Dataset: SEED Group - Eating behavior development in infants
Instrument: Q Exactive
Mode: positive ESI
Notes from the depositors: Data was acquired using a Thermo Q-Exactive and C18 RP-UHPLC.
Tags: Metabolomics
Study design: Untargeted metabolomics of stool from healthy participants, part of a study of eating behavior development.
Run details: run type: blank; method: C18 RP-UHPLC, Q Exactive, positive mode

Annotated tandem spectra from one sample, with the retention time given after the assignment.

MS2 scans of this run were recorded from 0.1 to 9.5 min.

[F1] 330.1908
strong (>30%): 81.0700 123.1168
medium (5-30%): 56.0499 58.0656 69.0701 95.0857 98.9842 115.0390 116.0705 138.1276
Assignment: Likely formula C16H27NO6 ([M+H]+, ion C16H28NO6+). Likely class: Fatty Acyls. Eluted at 5.2 min.
Peak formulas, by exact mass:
- 56.0499: C3H6N+
- 58.0656: C3H8N+
- 69.0701: C5H9+
- 81.0700: C6H9+
- 95.0857: C7H11+
- 115.0390: C5H7O3+
- 116.0705: C5H10NO2+
- 123.1168: C9H15+
- 138.1276: C9H16N+

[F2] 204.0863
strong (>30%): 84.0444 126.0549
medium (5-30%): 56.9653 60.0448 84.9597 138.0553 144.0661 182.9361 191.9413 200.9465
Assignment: Composition C8H14NO5+; not identified further. Eluted at 0.7 min.
Peak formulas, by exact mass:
- 60.0448: C2H6NO+
- 84.0444: C4H6NO+
- 126.0549: C6H8NO2+ loss of C2H6O3
- 138.0553: C7H8NO2+ loss of CH6O3
- 144.0661: C6H10NO3+ loss of C2H4O2

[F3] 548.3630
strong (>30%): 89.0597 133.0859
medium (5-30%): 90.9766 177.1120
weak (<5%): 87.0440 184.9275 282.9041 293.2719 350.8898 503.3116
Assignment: Likely formula C24H50O12 ([M+NH4]+, ion C24H54NO12+). Likely class: Organooxygen compounds. Eluted at 2.9 min.
Peak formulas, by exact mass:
- 87.0440: C4H7O2+
- 89.0597: C4H9O2+
- 133.0859: C6H13O3+
- 177.1120: C8H17O4+
Structure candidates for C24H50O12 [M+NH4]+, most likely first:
- 0.13 CCOCCOCCOCCOCCOCCOCCOCCOCCOCCOCCOCCO (in silico)
- 0.87 none of these

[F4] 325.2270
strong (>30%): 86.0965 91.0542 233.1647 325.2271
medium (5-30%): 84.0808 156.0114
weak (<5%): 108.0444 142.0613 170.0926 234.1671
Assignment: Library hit: Denatonium; C21H29N2O; [M]+; CC[N+](CC)(CC(=O)Nc1c(C)cccc1C)Cc1ccccc1. Belongs to Carboxylic acids and derivatives. Eluted at 4.1 min.
Peak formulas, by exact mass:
- 84.0808: C5H10N+
- 86.0965: C5H12N+
- 91.0542: C7H7+ benzyl/tropylium
- 233.1647: C14H21N2O+ loss of C7H8
- 325.2271: precursor

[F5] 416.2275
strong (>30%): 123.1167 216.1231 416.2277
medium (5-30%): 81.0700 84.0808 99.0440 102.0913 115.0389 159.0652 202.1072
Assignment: Likely formula C20H33NO8 ([M+H]+, ion C20H34NO8+). Eluted at 2.6 min.
Peak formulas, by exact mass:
- 81.0700: C6H9+
- 84.0808: C5H10N+
- 99.0440: C5H7O2+
- 102.0913: C5H12NO+
- 115.0389: C5H7O3+
- 123.1167: C9H15+
- 159.0652: C7H11O4+
- 202.1072: C9H16NO4+
- 216.1231: C10H18NO4+
- 416.2277: precursor

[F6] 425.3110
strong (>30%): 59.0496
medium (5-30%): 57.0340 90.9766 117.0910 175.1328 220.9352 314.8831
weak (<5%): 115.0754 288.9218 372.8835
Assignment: C21H44O8, seen as [M+H]+. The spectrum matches PPG (7), CC(O)COC(C)COC(C)COC(C)COC(C)COC(C)COC(C)CO (MSI level 2). Compound class: Organic oxygen compounds / Organooxygen compounds. Eluted at 4.2 min.
Peak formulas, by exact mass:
- 57.0340: C3H5O+
- 59.0496: C3H7O+
- 115.0754: C6H11O2+
- 117.0910: C6H13O2+
- 175.1328: C9H19O3+

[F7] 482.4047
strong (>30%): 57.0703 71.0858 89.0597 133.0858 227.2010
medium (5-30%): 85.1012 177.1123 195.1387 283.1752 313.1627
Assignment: Likely formula C25H52O7 ([M+NH4]+, ion C25H56NO7+). Likely class: Organooxygen compounds. Eluted at 7.1 min.
Peak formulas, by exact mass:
- 57.0703: C4H9+
- 71.0858: C5H11+
- 85.1012: C6H13+
- 195.1387: C12H19O2+
- 227.2010: C14H27O2+
- 283.1752: C12H27O7+
Structure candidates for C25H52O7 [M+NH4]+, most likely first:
- 0.30 CCCCCCCCCCCCCOCCOCCOCCOCCOCCOCCO
- 0.11 CC(C)CCCCCCCCCCOCCOCCOCCOCCOCCOCCO
- 0.59 none of these

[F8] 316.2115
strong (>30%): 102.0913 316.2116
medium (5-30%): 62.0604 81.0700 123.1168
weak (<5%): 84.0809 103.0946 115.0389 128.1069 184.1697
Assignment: Likely formula C16H29NO5 ([M+H]+, ion C16H30NO5+). Likely class: Fatty Acyls. Eluted at 2.1 min.
Peak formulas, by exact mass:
- 62.0604: C2H8NO+
- 81.0700: C6H9+
- 102.0913: C5H12NO+
- 115.0389: C5H7O3+
- 123.1168: C9H15+
- 316.2116: precursor
Structure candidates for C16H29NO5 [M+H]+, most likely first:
- 0.11 COC(=O)CCC(=O)OCCN1C(C)(C)CC(O)CC1(C)C
- 0.03 CC1(C)CC(OC(=O)CCCC(=O)O)CC(C)(C)N1CCO (in silico)
- 0.03 COC(=O)CCC(=O)OC1CC(C)(C)N(CCO)C(C)(C)C1 (in silico)
- 0.83 none of these

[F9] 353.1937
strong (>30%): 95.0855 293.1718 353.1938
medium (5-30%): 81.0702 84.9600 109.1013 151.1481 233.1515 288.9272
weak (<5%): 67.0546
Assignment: Likely formula C17H30O6 ([M+Na]+, ion C17H30NaO6+). Eluted at 5.9 min.
Peak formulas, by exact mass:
- 67.0546: C5H7+
- 81.0702: C6H9+
- 95.0855: C7H11+
- 109.1013: C8H13+
- 151.1481: C11H19+
- 233.1515: C13H22NaO2+
- 293.1718: C15H26NaO4+ loss of C2H4O2
- 353.1938: precursor

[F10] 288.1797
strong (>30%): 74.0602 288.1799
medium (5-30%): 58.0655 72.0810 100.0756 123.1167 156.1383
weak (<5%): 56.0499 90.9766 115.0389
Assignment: Likely formula C14H25NO5 ([M+H]+, ion C14H26NO5+). Eluted at 2.9 min.
Peak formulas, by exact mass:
- 58.0655: C3H8N+
- 72.0810: C4H10N+
- 74.0602: C3H8NO+
- 100.0756: C5H10NO+
- 123.1167: C9H15+
- 156.1383: C9H18NO+
- 288.1799: precursor
Structure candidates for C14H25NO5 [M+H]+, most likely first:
- 0.16 COC(=O)CCC(=O)OC1CC(C)(C)N(O)C(C)(C)C1
- 0.11 CC1(C)CC(OC(=O)CCCC(=O)O)CC(C)(C)N1O (in silico)
- 0.04 CC(CC(=O)O)C(=O)OC1CC(C)(C)N(O)C(C)(C)C1
- 0.69 none of these

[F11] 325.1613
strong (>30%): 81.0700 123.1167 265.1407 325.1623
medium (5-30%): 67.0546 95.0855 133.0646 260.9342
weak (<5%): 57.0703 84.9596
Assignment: Likely formula C15H26O6 ([M+Na]+, ion C15H26NaO6+). Likely class: Carboxylic acids and derivatives. Eluted at 5.3 min.
Peak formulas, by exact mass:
- 57.0703: C4H9+
- 67.0546: C5H7+
- 81.0700: C6H9+
- 95.0855: C7H11+
- 123.1167: C9H15+
- 133.0646: C9H9O+
- 265.1407: C13H22NaO4+ loss of C2H4O2
- 325.1623: precursor
Structure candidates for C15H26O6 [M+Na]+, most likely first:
- 0.05 (3,6-diacetyloxy-2,4-dimethylheptyl) acetate, CC(=O)OCC(C)C(OC(C)=O)C(C)CC(C)OC(C)=O
- 0.04 [(3R,4S,6R)-4,6-diacetyloxy-7-methyloctan-3-yl] acetate, CCC(OC(C)=O)C(CC(OC(C)=O)C(C)C)OC(C)=O
- 0.03 CCCCCC(OC(C)=O)C(CCOC(C)=O)OC(C)=O (in silico)
- 0.88 none of these

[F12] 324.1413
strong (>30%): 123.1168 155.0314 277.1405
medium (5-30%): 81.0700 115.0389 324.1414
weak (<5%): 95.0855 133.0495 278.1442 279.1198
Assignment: Likely formula C14H23NO6 ([M+Na]+, ion C14H23NNaO6+). Likely class: Fatty Acyls. Eluted at 5.5 min.
Peak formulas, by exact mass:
- 81.0700: C6H9+
- 115.0389: C5H7O3+
- 123.1168: C9H15+
- 155.0314: C5H8NaO4+
- 324.1414: precursor

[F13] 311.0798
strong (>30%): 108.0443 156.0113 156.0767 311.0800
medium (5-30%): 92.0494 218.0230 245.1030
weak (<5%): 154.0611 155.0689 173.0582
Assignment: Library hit: Sulfadimethoxine; C12H14N4O4S; [M+H]+; COc1cc(NS(=O)(=O)c2ccc(N)cc2)nc(OC)n1. Could also be Sulfadoxine (COc1ncnc(NS(=O)(=O)c2ccc(N)cc2)c1OC). Belongs to Benzenoids / Benzene and substituted derivatives. Eluted at 3.6 min.
Peak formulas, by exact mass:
- 92.0494: C6H6N+
- 108.0443: C6H6NO+
- 154.0611: C6H8N3O2+
- 156.0113: C6H6NO2S+
- 156.0767: C6H10N3O2+
- 218.0230: C6H8N3O4S+ loss of C6H7N
- 245.1030: C12H13N4O2+ loss of H2O2S
- 311.0800: precursor

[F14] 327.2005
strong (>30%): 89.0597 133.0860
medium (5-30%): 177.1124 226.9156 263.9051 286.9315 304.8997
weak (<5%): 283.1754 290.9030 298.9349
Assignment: Best structure, with high confidence: heptaethylene glycol, OCCOCCOCCOCCOCCOCCOCCO (C14H30O8, [M+H]+). Likely class: Organooxygen compounds. Eluted at 0.8 min.
Peak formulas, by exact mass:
- 89.0597: C4H9O2+
- 133.0860: C6H13O3+
- 177.1124: C8H17O4+
- 283.1754: C12H27O7+ loss of C2H4O
Structure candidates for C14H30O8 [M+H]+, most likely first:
- 0.95 heptaethylene glycol, OCCOCCOCCOCCOCCOCCOCCO
- 0.05 none of these

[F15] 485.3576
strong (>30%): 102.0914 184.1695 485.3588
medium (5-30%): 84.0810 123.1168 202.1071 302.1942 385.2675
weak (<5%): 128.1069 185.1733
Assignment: Likely formula C26H48N2O6 ([M+H]+, ion C26H49N2O6+). Likely class: Piperidines. Eluted at 2.0 min.
Peak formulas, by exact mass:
- 84.0810: C5H10N+
- 102.0914: C5H12NO+
- 123.1168: C9H15+
- 184.1695: C11H22NO+
- 202.1071: C9H16NO4+
- 485.3588: precursor
Structure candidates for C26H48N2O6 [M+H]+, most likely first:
- 0.49 CC1(C)CC(OC(=O)CCC(=O)OC2CC(C)(C)N(CCO)C(C)(C)C2)CC(C)(C)N1CCO
- 0.05 CCON1C(C)(C)CC(OC(=O)CCC(=O)OC2CC(C)(C)N(OCC)C(C)(C)C2)CC1(C)C
- 0.46 none of these

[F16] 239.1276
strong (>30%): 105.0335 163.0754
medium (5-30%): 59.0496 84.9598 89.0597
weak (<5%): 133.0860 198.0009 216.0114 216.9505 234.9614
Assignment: Likely formula C13H18O4 ([M+H]+, ion C13H19O4+). Eluted at 4.2 min.
Peak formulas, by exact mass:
- 59.0496: C3H7O+
- 89.0597: C4H9O2+
- 105.0335: C7H5O+
- 133.0860: C6H13O3+
- 163.0754: C10H11O2+ loss of C3H8O2
Structure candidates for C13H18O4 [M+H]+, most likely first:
- 0.14 2-[2-(2-methoxyethoxy)ethoxy]-1-phenylethanone, COCCOCCOCC(=O)c1ccccc1
- 0.09 1-(2-hydroxypropoxy)propan-2-yl benzoate, CC(O)COCC(C)OC(=O)c1ccccc1
- 0.77 none of these

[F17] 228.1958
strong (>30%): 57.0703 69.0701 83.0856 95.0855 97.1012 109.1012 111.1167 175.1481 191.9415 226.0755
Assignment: Composition C13H26NO2+; not identified further. Eluted at 4.7 min.
Peak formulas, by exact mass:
- 57.0703: C4H9+
- 69.0701: C5H9+
- 83.0856: C6H11+
- 95.0855: C7H11+
- 97.1012: C7H13+
- 109.1012: C8H13+
- 111.1167: C8H15+
- 175.1481: C13H19+ loss of 2 H2O + NH3

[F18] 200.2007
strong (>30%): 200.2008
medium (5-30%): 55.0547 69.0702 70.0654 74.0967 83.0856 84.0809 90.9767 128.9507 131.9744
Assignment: Likely formula C12H25NO ([M+H]+, ion C12H26NO+). Eluted at 6.9 min.
Peak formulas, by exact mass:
- 55.0547: C4H7+
- 69.0702: C5H9+
- 70.0654: C4H8N+
- 74.0967: C4H12N+
- 83.0856: C6H11+
- 84.0809: C5H10N+
- 200.2008: precursor

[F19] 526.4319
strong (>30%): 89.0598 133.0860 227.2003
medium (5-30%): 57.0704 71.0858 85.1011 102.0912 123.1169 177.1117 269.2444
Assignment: Composition C27H60NO8+; not identified further. Likely class: Organooxygen compounds. Eluted at 7.1 min.
Peak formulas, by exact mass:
- 57.0704: C4H9+
- 71.0858: C5H11+
- 85.1011: C6H13+
- 123.1169: C9H15+
- 227.2003: C14H27O2+

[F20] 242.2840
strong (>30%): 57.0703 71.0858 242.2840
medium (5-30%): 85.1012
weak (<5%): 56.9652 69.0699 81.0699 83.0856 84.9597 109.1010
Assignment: Composition C16H36N+; not identified further. Likely class: Organonitrogen compounds. Eluted at 6.9 min.
Peak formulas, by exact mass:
- 57.0703: C4H9+
- 71.0858: C5H11+
- 85.1012: C6H13+
- 242.2840: precursor

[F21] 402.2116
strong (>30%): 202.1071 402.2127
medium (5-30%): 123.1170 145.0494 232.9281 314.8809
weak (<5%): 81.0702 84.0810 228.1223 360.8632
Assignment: Likely formula C19H31NO8 ([M+H]+, ion C19H32NO8+). Likely class: Carboxylic acids and derivatives. Eluted at 2.0 min.
Peak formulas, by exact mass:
- 81.0702: C6H9+
- 123.1170: C9H15+
- 145.0494: C6H9O4+
- 202.1071: C9H16NO4+
- 402.2127: precursor
Structure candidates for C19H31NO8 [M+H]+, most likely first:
- 0.22 CC1(C)CC(OC(=O)CCC(=O)O)CC(C)(C)N1CCOC(=O)CCC(=O)O (in silico)
- 0.78 none of these

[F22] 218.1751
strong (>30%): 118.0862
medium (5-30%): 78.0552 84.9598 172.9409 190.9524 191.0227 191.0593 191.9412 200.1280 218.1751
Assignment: Likely formula C11H23NO3 ([M+H]+, ion C11H24NO3+). Eluted at 0.4 min.
Peak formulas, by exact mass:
- 78.0552: C2H8NO2+
- 118.0862: C5H12NO2+
- 218.1751: precursor

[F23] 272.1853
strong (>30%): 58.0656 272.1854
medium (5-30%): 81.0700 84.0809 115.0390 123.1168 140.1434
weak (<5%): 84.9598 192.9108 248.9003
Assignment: Likely formula C14H25NO4 ([M+H]+, ion C14H26NO4+). Likely class: Fatty Acyls. Eluted at 2.2 min.
Peak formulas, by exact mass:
- 58.0656: C3H8N+
- 81.0700: C6H9+
- 84.0809: C5H10N+
- 115.0390: C5H7O3+
- 123.1168: C9H15+
- 140.1434: C9H18N+
- 272.1854: precursor
Structure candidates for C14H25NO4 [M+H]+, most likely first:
- 0.25 COC(=O)CCC(=O)OC1CC(C)(C)NC(C)(C)C1
- 0.23 CC1(C)CC(OC(=O)CCCC(=O)O)CC(C)(C)N1
- 0.04 CC(CC(=O)OC1CC(C)(C)NC(C)(C)C1)C(=O)O
- 0.48 none of these

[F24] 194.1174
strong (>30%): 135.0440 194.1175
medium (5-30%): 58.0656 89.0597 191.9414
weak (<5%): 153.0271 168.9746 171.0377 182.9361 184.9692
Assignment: Composition C11H16NO2+; not identified further. Eluted at 0.9 min.
Peak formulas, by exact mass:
- 58.0656: C3H8N+
- 135.0440: C8H7O2+ loss of C3H9N
- 194.1175: precursor
Structure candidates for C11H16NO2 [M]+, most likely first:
- 0.28 (4-carboxyphenyl)methyl-trimethylazanium, C[N+](C)(C)Cc1ccc(C(=O)O)cc1
- 0.72 none of these

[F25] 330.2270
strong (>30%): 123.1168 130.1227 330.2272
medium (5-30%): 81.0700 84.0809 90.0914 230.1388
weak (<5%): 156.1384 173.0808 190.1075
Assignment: Likely formula C17H31NO5 ([M+H]+, ion C17H32NO5+). Eluted at 2.4 min.
Peak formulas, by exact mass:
- 81.0700: C6H9+
- 84.0809: C5H10N+
- 90.0914: C4H12NO+
- 123.1168: C9H15+
- 130.1227: C7H16NO+
- 230.1388: C11H20NO4+
- 330.2272: precursor

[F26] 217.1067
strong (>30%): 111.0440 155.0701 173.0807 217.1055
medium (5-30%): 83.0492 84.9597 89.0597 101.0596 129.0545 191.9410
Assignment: Composition C10H17O5+; not identified further. Eluted at 2.7 min.
Peak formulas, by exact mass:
- 83.0492: C5H7O+
- 89.0597: C4H9O2+
- 101.0596: C5H9O2+
- 111.0440: C6H7O2+
- 129.0545: C6H9O3+ loss of C4H8O2
- 155.0701: C8H11O3+ loss of C2H6O2
- 173.0807: C8H13O4+ loss of C2H4O
- 217.1055: precursor

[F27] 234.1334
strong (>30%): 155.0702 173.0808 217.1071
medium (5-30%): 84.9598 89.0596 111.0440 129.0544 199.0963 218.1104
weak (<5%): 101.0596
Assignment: Composition C10H20NO5+; not identified further. Eluted at 2.7 min.
Peak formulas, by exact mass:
- 89.0596: C4H9O2+
- 111.0440: C6H7O2+
- 129.0544: C6H9O3+
- 155.0702: C8H11O3+ loss of C2H9NO2
- 173.0808: C8H13O4+ loss of C2H7NO
- 199.0963: C10H15O4+ loss of H2O + NH3
- 217.1071: C10H17O5+ loss of NH3

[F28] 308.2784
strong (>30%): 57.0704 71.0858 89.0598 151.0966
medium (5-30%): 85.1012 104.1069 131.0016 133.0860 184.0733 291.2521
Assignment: Composition C16H38NO4+; not identified further. Likely class: Organooxygen compounds. Eluted at 6.2 min.
Peak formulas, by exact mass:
- 57.0704: C4H9+
- 71.0858: C5H11+
- 85.1012: C6H13+
- 151.0966: C6H15O4+
- 291.2521: C16H35O4+ loss of NH3

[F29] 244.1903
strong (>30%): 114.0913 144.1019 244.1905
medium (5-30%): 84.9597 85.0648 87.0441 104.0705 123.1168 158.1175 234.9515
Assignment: Likely formula C13H25NO3 ([M+H]+, ion C13H26NO3+). Likely class: Piperidines. Eluted at 0.5 min.
Peak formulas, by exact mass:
- 85.0648: C5H9O+
- 87.0441: C4H7O2+
- 104.0705: C4H10NO2+
- 114.0913: C6H12NO+
- 123.1168: C9H15+
- 144.1019: C7H14NO2+
- 158.1175: C8H16NO2+ loss of C5H10O
- 244.1905: precursor
Structure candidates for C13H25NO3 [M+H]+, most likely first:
- 0.13 CC(=O)OCCN1C(C)(C)CC(O)CC1(C)C (in silico)
- 0.06 CC1(C)CC(O)CC(C)(C)N1CCCC(=O)O
- 0.81 none of these

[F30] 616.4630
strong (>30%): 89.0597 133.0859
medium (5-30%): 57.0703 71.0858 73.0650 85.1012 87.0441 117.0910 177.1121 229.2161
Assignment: Level 3: related to the [M+NH4]+ ion of Polidocanol, CCCCCCCCCCCCOCCOCCOCCOCCOCCOCCOCCOCCOCCO, with +O (+15.9949 Da). 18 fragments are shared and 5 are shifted. Likely C30H62O11, observed as [M+NH4]+. Suggests an extra oxygen (hydroxylated or oxidized form). Eluted at 6.2 min.
Peak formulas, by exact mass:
- 57.0703: C4H9+
- 71.0858: C5H11+
- 73.0650: C4H9O+
- 85.1012: C6H13+
- 87.0441: C4H7O2+
- 89.0597: C4H9O2+
- 117.0910: C6H13O2+
- 133.0859: C6H13O3+
- 177.1121: C8H17O4+
- 229.2161: C14H29O2+

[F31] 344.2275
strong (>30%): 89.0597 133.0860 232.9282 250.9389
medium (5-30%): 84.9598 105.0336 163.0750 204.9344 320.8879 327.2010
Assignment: Best structure, with high confidence: heptaethylene glycol, OCCOCCOCCOCCOCCOCCOCCO (C14H30O8, [M+NH4]+). Eluted at 2.5 min.
Peak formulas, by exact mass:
- 89.0597: C4H9O2+
- 105.0336: C7H5O+
- 133.0860: C6H13O3+
- 163.0750: C10H11O2+
- 327.2010: C14H31O8+ loss of NH3
Structure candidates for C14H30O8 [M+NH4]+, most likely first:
- 0.92 heptaethylene glycol, OCCOCCOCCOCCOCCOCCOCCO
- 0.08 none of these

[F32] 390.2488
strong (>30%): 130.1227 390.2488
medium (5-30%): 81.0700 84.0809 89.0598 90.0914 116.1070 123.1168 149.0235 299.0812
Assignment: Best ion formula, uncertain: C19H36NO7+. Eluted at 2.4 min.
Peak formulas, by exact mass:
- 81.0700: C6H9+
- 84.0809: C5H10N+
- 89.0598: C4H9O2+
- 90.0914: C4H12NO+
- 116.1070: C6H14NO+
- 123.1168: C9H15+
- 130.1227: C7H16NO+
- 149.0235: C8H5O3+
- 390.2488: precursor

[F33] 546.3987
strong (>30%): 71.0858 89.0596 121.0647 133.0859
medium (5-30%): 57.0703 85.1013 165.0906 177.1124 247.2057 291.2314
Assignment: Likely formula C29H52O8 ([M+NH4]+, ion C29H56NO8+). Likely class: Phenol ethers. Eluted at 6.8 min.
Peak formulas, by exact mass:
- 57.0703: C4H9+
- 71.0858: C5H11+
- 85.1013: C6H13+
- 121.0647: C8H9O+
- 165.0906: C10H13O2+
- 247.2057: C17H27O+
- 291.2314: C19H31O2+
Structure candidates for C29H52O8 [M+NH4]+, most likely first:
- 0.49 CCCCCCCCCc1ccc(OCCOCCOCCOCCOCCOCCOCCO)cc1
- 0.06 CCCCCCC(C)(C)c1ccc(OCCOCCOCCOCCOCCOCCOCCO)cc1
- 0.05 CCC(C)CCC(CC)c1ccc(OCCOCCOCCOCCOCCOCCOCCO)cc1
- 0.03 CC(C)CCCCCCc1ccc(OCCOCCOCCOCCOCCOCCOCCO)cc1
- 0.37 none of these
